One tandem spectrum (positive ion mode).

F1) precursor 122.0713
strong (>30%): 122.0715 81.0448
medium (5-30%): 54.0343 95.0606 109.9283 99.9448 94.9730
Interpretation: The ion is C6H8N3+. Confidence 1.00. tR 20.0 min.
Assigned peaks: 122.0715 C6H8N3+ (precursor) | 95.0606 C5H7N2+ loss of HCN | 81.0448 C4H5N2+ loss of C2H3N | 54.0343 C3H4N+ loss of C3H4N2

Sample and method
Organism: Camellia sinensis
Mass spectrometer: Thermo Q-Exactive Focus
Run details: factory: Hunan Baishaxi Tea Factory Co. Ltd; time: 1 years storage; material: dark tea leaves; treatment: Fuzhuan brick tea
Data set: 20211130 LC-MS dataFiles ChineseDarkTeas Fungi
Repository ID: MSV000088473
